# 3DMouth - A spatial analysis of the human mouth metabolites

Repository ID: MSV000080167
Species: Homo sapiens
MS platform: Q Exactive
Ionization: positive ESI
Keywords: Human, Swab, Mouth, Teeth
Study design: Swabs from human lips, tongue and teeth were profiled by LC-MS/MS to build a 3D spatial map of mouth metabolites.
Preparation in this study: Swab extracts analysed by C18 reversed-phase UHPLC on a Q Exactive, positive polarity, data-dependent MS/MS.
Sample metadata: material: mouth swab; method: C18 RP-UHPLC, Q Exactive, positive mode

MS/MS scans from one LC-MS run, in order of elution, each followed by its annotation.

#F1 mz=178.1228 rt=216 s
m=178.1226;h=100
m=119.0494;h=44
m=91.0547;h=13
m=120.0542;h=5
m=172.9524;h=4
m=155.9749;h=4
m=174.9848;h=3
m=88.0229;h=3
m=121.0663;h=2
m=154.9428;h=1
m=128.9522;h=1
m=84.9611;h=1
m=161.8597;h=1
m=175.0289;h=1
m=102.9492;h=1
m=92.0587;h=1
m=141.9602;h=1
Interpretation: Composition C11H16NO+; not identified further.

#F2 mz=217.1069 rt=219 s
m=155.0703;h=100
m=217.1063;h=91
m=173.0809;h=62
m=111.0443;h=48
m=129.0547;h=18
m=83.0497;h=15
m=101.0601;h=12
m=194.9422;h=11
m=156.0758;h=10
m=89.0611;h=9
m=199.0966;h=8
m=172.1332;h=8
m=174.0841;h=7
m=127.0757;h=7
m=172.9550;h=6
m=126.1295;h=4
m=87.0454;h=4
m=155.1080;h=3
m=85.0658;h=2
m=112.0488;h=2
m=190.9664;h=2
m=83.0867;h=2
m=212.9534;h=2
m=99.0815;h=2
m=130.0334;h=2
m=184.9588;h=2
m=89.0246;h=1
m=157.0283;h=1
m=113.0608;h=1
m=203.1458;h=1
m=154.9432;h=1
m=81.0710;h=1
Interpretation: Composition C10H17O5+; not identified further.

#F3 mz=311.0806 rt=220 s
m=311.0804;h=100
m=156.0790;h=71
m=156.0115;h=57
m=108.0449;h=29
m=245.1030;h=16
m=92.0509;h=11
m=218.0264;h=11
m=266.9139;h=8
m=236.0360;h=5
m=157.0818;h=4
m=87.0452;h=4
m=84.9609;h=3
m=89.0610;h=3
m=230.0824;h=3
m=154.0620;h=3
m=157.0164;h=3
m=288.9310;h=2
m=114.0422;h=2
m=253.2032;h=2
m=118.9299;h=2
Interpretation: Sulfadimethoxine, C12H14N4O4S, [M+H]+, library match (level 2). SMILES O(C)c1nc(NS(=O)(=O)c2ccc(N)cc2)cc(OC)n1 The isomer Sulfadoxine (COc1ncnc(NS(=O)(=O)c2ccc(N)cc2)c1OC) fits about as well.

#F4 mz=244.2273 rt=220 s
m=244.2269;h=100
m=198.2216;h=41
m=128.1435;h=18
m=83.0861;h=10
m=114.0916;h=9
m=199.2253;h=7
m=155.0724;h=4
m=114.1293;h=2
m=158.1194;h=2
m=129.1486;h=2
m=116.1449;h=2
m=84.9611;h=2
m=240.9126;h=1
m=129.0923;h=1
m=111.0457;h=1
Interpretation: C14H30NO2+; most likely C14H29NO2 as [M+H]+. No structure assigned. Class: Carboxylic acids and derivatives.

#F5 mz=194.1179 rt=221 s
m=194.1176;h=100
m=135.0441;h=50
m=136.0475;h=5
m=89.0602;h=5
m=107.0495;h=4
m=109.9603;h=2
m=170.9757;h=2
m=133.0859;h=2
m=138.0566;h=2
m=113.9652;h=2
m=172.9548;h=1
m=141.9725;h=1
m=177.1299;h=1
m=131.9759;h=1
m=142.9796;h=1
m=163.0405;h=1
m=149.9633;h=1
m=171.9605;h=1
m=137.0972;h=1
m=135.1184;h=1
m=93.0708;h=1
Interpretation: Composition C11H16NO2+; not identified further.

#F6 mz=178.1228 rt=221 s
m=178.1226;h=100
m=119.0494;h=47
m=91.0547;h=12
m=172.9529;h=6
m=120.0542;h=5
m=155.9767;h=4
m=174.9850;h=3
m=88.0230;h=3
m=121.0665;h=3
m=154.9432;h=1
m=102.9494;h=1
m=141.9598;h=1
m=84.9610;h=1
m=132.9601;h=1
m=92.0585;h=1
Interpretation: Composition C11H16NO+; not identified further.

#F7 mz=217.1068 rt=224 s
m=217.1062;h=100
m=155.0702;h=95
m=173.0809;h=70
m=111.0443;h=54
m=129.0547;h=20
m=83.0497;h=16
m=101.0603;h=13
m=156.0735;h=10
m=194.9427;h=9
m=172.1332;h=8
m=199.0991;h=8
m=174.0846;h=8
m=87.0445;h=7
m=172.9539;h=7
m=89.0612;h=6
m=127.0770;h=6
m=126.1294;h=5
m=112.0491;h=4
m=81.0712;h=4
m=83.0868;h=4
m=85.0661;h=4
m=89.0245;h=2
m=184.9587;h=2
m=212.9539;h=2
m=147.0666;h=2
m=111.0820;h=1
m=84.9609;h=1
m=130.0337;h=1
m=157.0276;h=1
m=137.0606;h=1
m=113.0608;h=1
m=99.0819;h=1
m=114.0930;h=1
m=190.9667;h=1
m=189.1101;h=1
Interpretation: Composition C10H17O5+; not identified further.

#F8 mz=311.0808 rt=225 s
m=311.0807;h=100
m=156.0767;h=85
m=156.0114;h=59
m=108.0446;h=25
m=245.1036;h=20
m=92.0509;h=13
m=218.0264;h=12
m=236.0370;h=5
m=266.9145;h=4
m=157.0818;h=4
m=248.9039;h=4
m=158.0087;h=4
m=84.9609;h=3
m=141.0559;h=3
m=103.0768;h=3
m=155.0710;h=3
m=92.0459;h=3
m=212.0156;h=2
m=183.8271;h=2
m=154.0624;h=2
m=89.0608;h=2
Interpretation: [M+H]+ of Sulfadimethoxine (C12H14N4O4S); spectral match. COc1cc(NS(=O)(=O)c2ccc(N)cc2)nc(OC)n1. Class: Benzenoids > Benzene and substituted derivatives.

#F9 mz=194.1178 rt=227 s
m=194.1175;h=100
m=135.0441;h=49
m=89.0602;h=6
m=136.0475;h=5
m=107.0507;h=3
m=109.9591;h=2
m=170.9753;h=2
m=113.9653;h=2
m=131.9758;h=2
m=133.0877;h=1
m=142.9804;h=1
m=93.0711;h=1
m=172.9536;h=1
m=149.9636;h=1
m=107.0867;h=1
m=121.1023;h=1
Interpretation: Composition C11H16NO2+; not identified further.

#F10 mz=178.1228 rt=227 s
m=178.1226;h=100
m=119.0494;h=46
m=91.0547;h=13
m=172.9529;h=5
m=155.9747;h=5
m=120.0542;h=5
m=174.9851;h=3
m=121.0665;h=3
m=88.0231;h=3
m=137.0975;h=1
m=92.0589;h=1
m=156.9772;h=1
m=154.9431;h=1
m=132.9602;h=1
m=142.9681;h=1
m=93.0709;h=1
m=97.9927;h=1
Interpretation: Composition C11H16NO+; not identified further.

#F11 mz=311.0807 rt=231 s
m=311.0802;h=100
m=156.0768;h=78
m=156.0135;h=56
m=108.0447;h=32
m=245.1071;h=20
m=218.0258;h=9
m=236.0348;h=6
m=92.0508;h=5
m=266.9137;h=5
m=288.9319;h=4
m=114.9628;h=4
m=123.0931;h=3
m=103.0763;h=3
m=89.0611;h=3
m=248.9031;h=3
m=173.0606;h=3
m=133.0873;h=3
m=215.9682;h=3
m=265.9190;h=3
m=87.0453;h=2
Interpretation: Putatively Sulfadimethoxine (C12H14N4O4S, [M+H]+): COc1cc(NS(=O)(=O)c2ccc(N)cc2)nc(OC)n1

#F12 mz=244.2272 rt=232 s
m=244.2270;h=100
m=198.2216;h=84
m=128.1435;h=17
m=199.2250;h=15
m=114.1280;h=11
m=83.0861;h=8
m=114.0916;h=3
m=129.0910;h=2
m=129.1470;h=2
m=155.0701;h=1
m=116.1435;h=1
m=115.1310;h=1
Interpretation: C14H30NO2+; most likely C14H29NO2 as [M+H]+. No structure assigned.

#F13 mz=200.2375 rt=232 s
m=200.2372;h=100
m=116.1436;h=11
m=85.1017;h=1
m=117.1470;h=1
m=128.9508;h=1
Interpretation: Composition C13H30N+; not identified further. Class: Organonitrogen compounds.

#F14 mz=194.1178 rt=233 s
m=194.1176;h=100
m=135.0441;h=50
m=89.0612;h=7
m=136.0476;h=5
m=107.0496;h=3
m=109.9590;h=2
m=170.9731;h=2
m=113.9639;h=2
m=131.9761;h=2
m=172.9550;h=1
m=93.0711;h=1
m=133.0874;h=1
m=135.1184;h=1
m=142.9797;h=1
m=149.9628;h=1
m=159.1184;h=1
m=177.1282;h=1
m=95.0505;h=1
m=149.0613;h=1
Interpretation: Composition C11H16NO2+; not identified further.

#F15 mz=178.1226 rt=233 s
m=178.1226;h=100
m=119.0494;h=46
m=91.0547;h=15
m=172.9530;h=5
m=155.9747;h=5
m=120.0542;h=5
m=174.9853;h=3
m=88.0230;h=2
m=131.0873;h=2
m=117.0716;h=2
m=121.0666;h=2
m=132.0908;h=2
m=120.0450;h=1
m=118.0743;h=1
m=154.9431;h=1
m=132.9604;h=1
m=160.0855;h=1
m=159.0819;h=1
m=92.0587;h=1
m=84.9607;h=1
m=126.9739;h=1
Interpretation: Composition C11H16NO+; not identified further.

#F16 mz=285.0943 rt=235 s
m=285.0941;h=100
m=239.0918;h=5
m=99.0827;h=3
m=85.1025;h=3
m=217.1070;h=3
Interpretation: Composition C11H18NaO7+; not identified further. This ion alone may not settle the call.

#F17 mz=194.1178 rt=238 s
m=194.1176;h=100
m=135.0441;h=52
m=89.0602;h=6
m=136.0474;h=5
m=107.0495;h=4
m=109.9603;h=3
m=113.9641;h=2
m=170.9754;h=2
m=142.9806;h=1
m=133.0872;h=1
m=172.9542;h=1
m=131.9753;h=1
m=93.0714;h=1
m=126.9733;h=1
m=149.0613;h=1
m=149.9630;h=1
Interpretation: Composition C11H16NO2+; not identified further.

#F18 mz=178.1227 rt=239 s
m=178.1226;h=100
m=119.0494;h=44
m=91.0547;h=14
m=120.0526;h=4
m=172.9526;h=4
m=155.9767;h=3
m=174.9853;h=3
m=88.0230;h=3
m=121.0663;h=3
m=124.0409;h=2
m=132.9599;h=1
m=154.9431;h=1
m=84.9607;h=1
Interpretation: Composition C11H16NO+; not identified further.
